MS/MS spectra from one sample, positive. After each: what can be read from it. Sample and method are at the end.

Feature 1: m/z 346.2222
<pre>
* 95.051=51
* 95.087=44
* 99.044=91 C5H7O2+
* 107.051=52
* 107.086=65 C8H11+
* 125.096=52
* 137.060=88 C8H9O2+
* 153.093=49
* 163.075=43 C10H11O2+
* 163.111=51 C11H15O+
* 167.070=48 C9H11O3+
* 175.076=49 C11H11O2+
* 177.091=46 C11H13O2+
* 181.086=44 C10H13O3+
* 181.125=51
* 183.102=42 C10H15O3+
* 211.133=42 C12H19O3+
* 249.185=73 C16H25O2+ loss of CH7NO4
* 265.184=46
* 267.195=100 C16H27O3+ loss of CH5NO3
* 283.159=56
* 285.205=60
</pre>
Ion C17H32NO6+, likely [M+NH4]+ of C17H28O6; structure open. Confidence 0.90. Observed at 2.8 min.

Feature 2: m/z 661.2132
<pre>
* 81.034=3
* 109.030=2
* 123.046=2
* 137.061=2
* 140.047=2
* 149.060=5 C9H9O2+
* 151.039=15 C8H7O3+
* 152.044=2
* 155.070=4 C8H11O3+
* 177.055=32 C10H9O3+
* 178.060=4
* 181.049=100 C9H9O4+
* 182.053=10
* 199.060=6 C9H11O5+
* 241.089=1
* 273.112=6 C16H17O4+
* 301.107=7 C17H17O5+
* 302.115=2
* 319.123=2
* 325.091=5 C15H17O8+
* 326.099=1
* 343.108=2
</pre>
The ion is C32H37O15+. Confidence 0.98. Observed at 2.9 min.

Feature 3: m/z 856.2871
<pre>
* 81.034=3
* 85.030=1
* 97.030=1
* 109.029=2
* 125.061=1
* 140.047=2
* 151.039=36 C8H7O3+
* 152.045=3
* 153.054=3
* 155.070=3
* 169.049=6 C8H9O4+
* 181.049=100 C9H9O4+
* 182.053=10
* 185.084=8
* 199.060=7 C9H11O5+
* 275.091=2
* 293.106=1
* 295.086=4
* 313.091=4
* 325.092=6 C15H17O8+
* 326.101=1
* 343.102=5 C15H19O9+
</pre>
Ion C38H50NO21+, likely [M+NH4]+ of C38H46O21; structure open. Class: Tannins. Confidence 0.98. Observed at 2.9 min.
Candidates for C38H46O21 [M+NH4]+, with the chance of each: COc1cc(C(=O)OCC2OC(Oc3cc(OC)c(OC)c(OC)c3)C(O)C(O)C2O)ccc1OC1OC(COC(=O)c2cc(OC)c(O)c(OC)c2)C(O)C(O)C1O (in silico), p=11%; none of these, p=89%

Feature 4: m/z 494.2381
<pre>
* 81.070=3
* 85.029=8 C4H5O2+
* 99.081=16 C6H11O+
* 107.049=25 C7H7O+
* 133.065=13 C9H9O+
* 151.039=4
* 197.060=5 C13H9O2+
* 199.075=6 C13H11O2+
* 211.075=15 C14H11O2+
* 213.091=6 C14H13O2+
* 223.075=21 C15H11O2+
* 224.079=4
* 225.091=5 C15H13O2+
* 237.091=29 C16H13O2+
* 238.095=7
* 251.106=13 C17H15O2+
* 261.127=11 C19H17O+
* 279.138=91
* 280.141=22
* 297.148=100 C19H21O3+
* 298.152=26
* 315.159=3
</pre>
Ion C25H36NO9+, likely [M+NH4]+ of C25H32O9; structure open. Confidence 0.95. Observed at 3.0 min.

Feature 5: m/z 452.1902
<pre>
* 85.028=8 C4H5O2+
* 97.029=2 C5H5O2+
* 99.043=2
* 107.085=1
* 109.064=1 C7H9O+
* 123.080=1
* 127.039=2 C6H7O3+
* 137.058=1
* 145.049=2 C6H9O4+
* 151.038=1
* 181.050=2
* 213.091=40 C14H13O2+
* 214.094=7
* 227.106=1 C15H15O2+
* 237.090=2
* 255.101=100 C16H15O3+
* 256.105=20
* 257.107=2
* 273.113=2 C16H17O4+
* 321.111=1
* 435.283=2
* 447.346=2
</pre>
Level 3: related to the [M+NH4]+ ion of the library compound, COc1c(CCC(=O)O)cccc1OC1OC(CO)C(O)C(O)C1O, with +C6H4 (+76.0313 Da). Likely C22H26O9, observed as [M+NH4]+. The link is tentative. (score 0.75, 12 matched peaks). Observed at 3.0 min.

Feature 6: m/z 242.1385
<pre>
* 81.070=7 C6H9+
* 84.045=4 C4H6NO+
* 93.070=5 C7H9+
* 95.086=8 C7H11+
* 99.044=6 C5H7O2+
* 107.086=4 C8H11+
* 109.065=5 C7H9O+
* 109.101=5 C8H13+
* 111.081=6 C7H11O+
* 121.101=4 C9H13+
* 123.081=6
* 123.117=10 C9H15+
* 125.096=5
* 130.050=6 C5H8NO3+
* 133.101=6 C10H13+
* 137.096=4 C9H13O+
* 168.138=20 C10H18NO+ loss of C2H2O3
* 196.133=100 C11H18NO2+ loss of CH2O2
* 197.136=15
* 207.138=10
* 225.148=8
* 242.138=25 C12H20NO4+ precursor
</pre>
Ion C12H20NO4+, likely [M+H]+ of C12H19NO4; structure open. Confidence 0.80. Observed at 3.0 min.
Candidates for C12H19NO4 [M+H]+, with the chance of each: CCC(C)(C)C(=O)C(=O)N1CCCC1C(=O)O, p=7%; CCCCCCC(=O)N1C(=O)CCC1C(=O)O (in silico), p=4%; none of these, p=89%

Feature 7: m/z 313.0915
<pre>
* 81.034=3
* 85.029=5 C4H5O2+
* 95.050=2
* 95.086=3
* 97.066=2
* 99.044=3
* 107.086=3
* 109.029=3
* 109.065=3
* 111.044=4
* 111.081=3
* 125.060=8 C7H9O2+
* 125.096=4
* 149.060=12 C9H9O2+
* 151.039=100 C8H7O3+
* 152.042=11
* 169.049=7 C8H9O4+
* 189.115=3
* 211.076=2
* 267.170=4
* 279.142=3
* 295.081=3
</pre>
The ion is C14H17O8+. Confidence 0.98. Observed at 3.2 min.

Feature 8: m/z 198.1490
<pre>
* 81.070=4 C6H9+
* 86.061=53 C4H8NO+
* 87.065=4
* 93.070=6 C7H9+
* 95.050=12 C6H7O+
* 95.086=11 C7H11+
* 97.065=4 C6H9O+
* 98.061=10 C5H8NO+
* 100.076=8 C5H10NO+ loss of C6H10O
* 107.050=4 C7H7O+ loss of C4H13NO
* 107.087=4
* 111.082=3
* 121.103=6
* 123.044=6
* 123.081=4
* 128.952=8
* 140.047=33
* 146.961=5
* 155.070=8
* 158.964=4
* 163.112=3 C11H15O+ loss of H2O + NH3
* 198.149=100 C11H20NO2+ precursor
</pre>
The ion is C11H20NO2+. Confidence 0.99. Observed at 3.4 min.

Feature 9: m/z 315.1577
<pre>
* 99.044=3
* 100.040=2
* 105.034=3
* 105.070=4 C8H9+
* 107.049=100 C7H7O+
* 107.086=2
* 108.053=8
* 111.081=2
* 121.065=3 C8H9O+
* 127.112=3
* 133.065=63 C9H9O+
* 134.068=8
* 149.060=17
* 150.063=3
* 155.107=4
* 169.098=2
* 177.091=5
* 191.106=4
* 235.170=2
* 253.179=2
* 263.164=2
* 281.174=4
</pre>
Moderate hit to Platyphyllonol, O=C(CCc1ccc(O)cc1)CC(O)CCc1ccc(O)cc1; C19H22O4 as [M+H]+. The formula is firmer than the structure. Compound class: Phenylpropanoids and polyketides > Diarylheptanoids. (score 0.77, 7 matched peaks). Observed at 3.4 min.

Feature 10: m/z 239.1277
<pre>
* 81.070=1
* 85.065=1
* 91.055=2
* 93.070=1
* 95.050=4
* 95.086=2
* 99.044=1
* 105.034=100 C7H5O+
* 106.037=9
* 107.086=1
* 109.065=2
* 109.102=1
* 111.081=1
* 121.101=1
* 123.081=2
* 153.091=2
* 163.075=87 C10H11O2+ loss of C3H8O2
* 164.079=12
* 203.108=1
* 239.127=1 C13H19O4+ precursor
</pre>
Ion C13H19O4+, likely [M+H]+ of C13H18O4; structure open. Class: Benzene and substituted derivatives. Confidence 0.96. Observed at 3.6 min.

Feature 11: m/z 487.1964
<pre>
* 89.060=3
* 107.049=21 C7H7O+
* 125.096=3
* 133.065=23 C9H9O+
* 137.060=3
* 145.065=2
* 147.044=4 C9H7O2+
* 147.080=7 C10H11O+
* 153.055=12 C8H9O3+
* 161.096=3
* 165.055=3
* 177.055=19 C10H9O3+
* 178.062=14 C10H10O3+•
* 179.070=7 C10H11O3+
* 185.096=8 C13H13O+
* 191.070=9 C11H11O3+
* 193.086=3
* 219.102=4
* 245.081=3
* 271.097=3
* 325.143=100 C20H21O4+
* 326.147=28
</pre>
Level 4: C26H31O9+. Observed at 3.7 min.

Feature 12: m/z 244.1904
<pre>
* 79.055=3
* 81.070=10 C6H9+
* 83.086=11 C6H11+
* 93.070=3
* 95.086=8 C7H11+
* 97.102=14 C7H13+
* 107.086=9 C8H11+
* 109.103=3
* 111.082=3
* 121.101=6 C9H13+
* 124.112=3
* 125.096=13
* 163.148=14 C12H19+ loss of CH7NO3
* 173.132=5 C13H17+ loss of H9NO3
* 180.174=29 C12H22N+ loss of CH2O2 + H2O
* 181.161=7
* 181.180=5
* 189.112=10
* 198.185=6 C12H24NO+ loss of CH2O2
* 208.173=5
* 226.180=100 C13H24NO2+ loss of H2O
* 227.183=18
</pre>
Ion C13H26NO3+, likely [M+H]+ of C13H25NO3; structure open. Class: Fatty Acyls. Confidence 0.96. Observed at 3.8 min.
Candidates for C13H25NO3 [M+H]+, with the chance of each: 13-amino-13-oxotridecanoic acid, NC(=O)CCCCCCCCCCCC(=O)O (in silico), p=21%; none of these, p=79%

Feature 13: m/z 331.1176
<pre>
* 81.071=7 C6H9+
* 93.070=6 C7H9+
* 95.086=6 C7H11+
* 99.044=5 C5H7O2+
* 107.087=7
* 123.081=7
* 125.096=6
* 127.075=8 C7H11O2+
* 137.060=57 C8H9O2+
* 149.060=23 C9H9O2+
* 165.069=5 C13H9+
* 167.070=54 C9H11O3+
* 183.081=7 C13H11O+
* 211.075=11 C14H11O2+
* 238.062=6 C15H10O3+•
* 243.101=6 C15H15O3+ loss of C3H4O3
* 251.164=9
* 253.087=7 C16H13O3+ loss of C2H6O3
* 256.073=5
* 271.101=10
* 288.099=16 C16H16O5+•
* 331.117=100 C18H19O6+ precursor
</pre>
Ion C18H19O6+, likely [M+H]+ of C18H18O6; structure open. Confidence 0.80. Observed at 3.8 min.

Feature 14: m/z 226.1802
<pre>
* 81.070=44 C6H9+
* 83.086=32 C6H11+
* 93.070=29 C7H9+
* 95.086=43 C7H11+
* 97.102=45 C7H13+
* 99.044=22 C5H7O2+
* 107.086=46 C8H11+
* 109.101=76 C8H13+
* 121.101=37 C9H13+
* 123.081=34
* 125.096=50
* 127.112=22 C8H15O+ loss of C5H9NO
* 149.132=25 C11H17+ loss of C2H7NO2
* 151.112=26 C10H15O+ loss of C3H9NO
* 163.148=43 C12H19+ loss of CH5NO2
* 167.070=38
* 167.143=34 C11H19O+ loss of C2H5NO
* 173.132=22 C13H17+ loss of 2 H2O + NH3
* 180.175=70 C12H22N+ loss of CH2O2
* 189.112=21
* 209.153=33 C13H21O2+ loss of NH3
* 226.180=100 C13H24NO2+ precursor
</pre>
The ion is C13H24NO2+. Confidence 0.96. Observed at 3.8 min.

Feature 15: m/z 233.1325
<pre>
* 81.070=5 C6H9+
* 91.055=39 C7H7+
* 93.070=5 C7H9+
* 95.086=5 C7H11+
* 105.070=23 C8H9+
* 107.087=5
* 117.070=17 C9H9+
* 119.087=3
* 133.103=3
* 147.119=3
* 149.098=4
* 155.085=9 C12H11+ loss of C6H6
* 157.103=4
* 159.119=4
* 175.112=8
* 178.078=4 C14H10+•
* 191.086=12 C15H11+ loss of C3H6
* 204.096=5
* 205.101=10 C16H13+ loss of C2H4
* 218.109=15 C17H14+•
* 219.116=3
* 233.132=100 C18H17+ precursor
</pre>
The ion is C18H17+. Confidence 1.00. Observed at 3.8 min.

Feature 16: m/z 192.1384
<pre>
* 79.055=3
* 91.055=7 C7H7+
* 93.070=8 C7H9+ loss of C5H9NO
* 100.076=6 C5H10NO+ loss of C7H8
* 105.070=20 C8H9+ loss of C4H9NO
* 107.086=7 C8H11+ loss of C4H7NO
* 109.065=4 C7H9O+ loss of C5H9N
* 119.049=100 C8H7O+ loss of C4H11N
* 119.086=7 C9H11+ loss of C3H7NO
* 120.053=10
* 131.086=3
* 133.065=29 C9H9O+ loss of C3H9N
* 133.101=14 C10H13+ loss of C2H5NO
* 135.044=7
* 135.080=4
* 135.117=18 C10H15+ loss of C2H3NO
* 147.117=17 C11H15+ loss of CH3NO
* 161.060=43
* 162.063=3
* 175.112=5 C12H15O+ loss of NH3
* 175.148=8
* 192.138=89 C12H18NO+ precursor
</pre>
The ion is C12H18NO+. Confidence 1.00. Observed at 3.9 min.

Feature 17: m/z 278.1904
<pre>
* 81.070=7 C6H9+
* 84.082=5
* 91.055=29 C7H7+
* 93.070=6 C7H9+
* 95.087=8
* 105.070=28 C8H9+
* 107.086=8 C8H11+
* 109.065=14
* 111.081=5
* 117.070=24 C9H9+
* 125.096=7
* 127.112=5
* 149.023=10
* 155.086=7 C12H11+
* 175.112=6
* 191.085=13 C15H11+ loss of C5H13N
* 205.104=6
* 218.112=6
* 233.132=39 C18H17+ loss of C2H7N
* 234.139=9
* 261.185=6
* 278.190=100 C20H24N+ precursor
</pre>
The ion is C20H24N+. Class: Dibenzocycloheptenes. Confidence 1.00. Observed at 4.1 min.

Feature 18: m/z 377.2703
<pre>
* 81.070=53 C6H9+
* 85.066=53
* 93.071=54
* 95.086=70 C7H11+
* 99.045=55 C5H7O2+
* 99.081=45 C6H11O+
* 107.086=88 C8H11+
* 109.066=53
* 109.102=51 C8H13+
* 119.086=40 C9H11+
* 121.101=52 C9H13+
* 123.081=47
* 125.096=100
* 127.112=61 C8H15O+
* 133.101=58 C10H13+
* 145.103=41
* 147.119=45
* 151.114=40
* 155.107=48 C9H15O2+
* 165.127=38 C11H17O+
* 189.130=43
* 209.120=48
</pre>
Level 4: C23H37O4+. Observed at 4.1 min.

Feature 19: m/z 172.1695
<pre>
* 81.071=1
* 83.087=1
* 89.071=2
* 95.087=1
* 100.112=2 C6H14N+ loss of C4H8O
* 109.066=1
* 109.102=3 C8H13+ loss of C2H9NO
* 116.107=18 C6H14NO+ loss of C4H8
* 117.112=1
* 122.019=2
* 127.076=3
* 128.144=2 C8H18N+ loss of C2H4O
* 130.062=1
* 130.159=17 C8H20N+ loss of C2H2O
* 130.968=1
* 131.086=1
* 131.162=2
* 145.103=1
* 148.977=3
* 150.016=3
* 155.108=1
* 172.169=100 C10H22NO+ precursor
</pre>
Ion C10H22NO+, likely [M+H]+ of C10H21NO; structure open. Confidence 0.98. Observed at 4.2 min.

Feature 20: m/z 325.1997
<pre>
* 81.070=34 C6H9+
* 93.070=38 C7H9+
* 95.050=28 C6H7O+
* 95.086=49 C7H11+
* 99.045=93 C5H7O2+
* 105.070=30 C8H9+
* 107.049=27 C7H7O+
* 107.086=100 C8H11+
* 109.065=31 C7H9O+
* 109.102=35 C8H13+
* 121.101=41 C9H13+
* 123.082=31
* 125.096=49
* 133.101=26 C10H13+
* 135.081=28
* 137.060=47 C8H9O2+
* 137.098=26
* 149.096=34 C10H13O+
* 163.112=26 C11H15O+
* 167.107=74 C10H15O2+
* 291.195=49
* 307.190=33 C18H27O4+ loss of H2O
</pre>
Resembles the [M+H-H2O]+ spectrum of FA 18:3;O2 (m/z 293.2111); the precursor differs by +O2. That gives C18H29O5+. The scaffold is a hypothesis. Observed at 4.2 min.

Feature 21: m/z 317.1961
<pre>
* 81.071=15
* 83.050=19 C5H7O+
* 93.070=23 C7H9+
* 95.086=21 C7H11+
* 97.065=20 C6H9O+
* 99.045=9
* 101.060=86 C5H9O2+
* 107.087=19
* 109.102=13 C8H13+
* 111.044=100 C6H7O2+
* 111.081=18 C7H11O+
* 112.049=11
* 119.087=8
* 129.055=87 C6H9O3+
* 133.103=9
* 135.117=53 C10H15+
* 147.065=52 C6H11O4+
* 149.096=10 C10H13O+
* 153.127=69 C10H17O+
* 171.138=46 C10H19O2+
* 281.179=16
* 299.193=10
</pre>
Ion C16H29O6+, likely [M+H]+ of C16H28O6; structure open. Confidence 0.95. Observed at 4.3 min.

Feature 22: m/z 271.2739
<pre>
* 81.070=8 C6H9+
* 83.086=5 C6H11+
* 93.070=5 C7H9+
* 95.086=8 C7H11+
* 99.081=4
* 107.086=4 C8H11+
* 109.102=7 C8H13+
* 119.086=3
* 121.101=3
* 125.096=4
* 127.112=6 C8H15O+
* 133.101=6 C10H13+
* 145.101=3
* 151.112=9
* 155.107=4
* 183.174=3
* 237.185=11
* 240.232=100 C15H30NO+ loss of CH5N
* 241.235=22
* 254.211=8
* 254.248=12 C16H32NO+ loss of NH3
* 271.274=34 C16H35N2O+ precursor
</pre>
Ion C16H35N2O+, likely [M+H]+ of C16H34N2O; structure open. Confidence 0.98. Observed at 4.4 min.
Candidates for C16H34N2O [M+H]+, with the chance of each: N-[3-(methylamino)propyl]dodecanamide, CCCCCCCCCCCC(=O)NCCCNC, p=25%; none of these, p=75%

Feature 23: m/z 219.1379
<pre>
* 81.071=3
* 105.070=3 C8H9+
* 107.086=3 C8H11+
* 109.065=3 C7H9O+
* 119.086=3 C9H11+
* 121.067=2
* 121.103=3
* 131.086=3 C10H11+ loss of C4H8O2
* 133.101=3 C10H13+ loss of C4H6O2
* 135.080=5
* 145.103=3
* 159.117=2 C12H15+ loss of C2H4O2
* 161.098=3
* 161.132=3 C12H17+ loss of C2H2O2
* 163.075=13 C10H11O2+ loss of C4H8
* 173.132=4 C13H17+ loss of CH2O2
* 177.093=2
* 177.127=3 C12H17O+ loss of C2H2O
* 189.094=3
* 191.143=5 C13H19O+ loss of CO
* 205.126=3
* 219.138=100 C14H19O2+ precursor
</pre>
The ion is C14H19O2+. Confidence 0.99. Observed at 4.4 min.

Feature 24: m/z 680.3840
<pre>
* 81.071=18
* 83.087=18
* 93.071=17
* 97.102=42 C7H13+
* 107.086=29 C8H11+
* 121.103=18
* 125.098=81
* 133.103=17
* 135.082=16
* 153.093=17
* 167.109=19
* 171.104=18 C12H13N+•
* 184.077=29 C12H10NO+
* 189.112=85 C9H17O4+
* 227.128=100 C12H19O4+
* 228.134=16
* 245.143=19
* 397.230=16
* 415.232=35 C21H35O8+
* 457.245=29 C23H37O9+
* 475.255=40 C23H39O10+
* 627.336=21 C32H51O12+ loss of 2 H2O + NH3
</pre>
The ion is C32H58NO14+. Confidence 0.97. Observed at 4.5 min.

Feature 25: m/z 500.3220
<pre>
* 81.071=31 C6H9+
* 89.061=38
* 93.070=36 C7H9+
* 95.087=43
* 99.046=31
* 107.086=43 C8H11+
* 109.065=29 C7H9O+
* 109.101=36 C8H13+
* 111.081=29 C7H11O+
* 123.082=23
* 125.096=63
* 135.081=23
* 139.077=27
* 149.098=35
* 151.112=40 C10H15O+
* 153.093=33
* 165.093=23
* 167.109=52
* 183.102=61 C10H15O3+
* 195.102=100 C11H15O3+
* 277.180=51 C17H25O3+
* 295.196=76
</pre>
The ion is C26H46NO8+. Confidence 0.98. Observed at 4.8 min.

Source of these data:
Sample origin: Homo sapiens
MS platform: Q Exactive
Preparation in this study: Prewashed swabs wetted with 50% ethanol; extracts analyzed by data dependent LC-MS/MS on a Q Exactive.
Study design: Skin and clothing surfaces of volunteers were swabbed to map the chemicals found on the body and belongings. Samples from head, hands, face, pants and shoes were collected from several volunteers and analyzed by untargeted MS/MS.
Material: skin and surface swab
Extract: 50% ethanol swab
Project: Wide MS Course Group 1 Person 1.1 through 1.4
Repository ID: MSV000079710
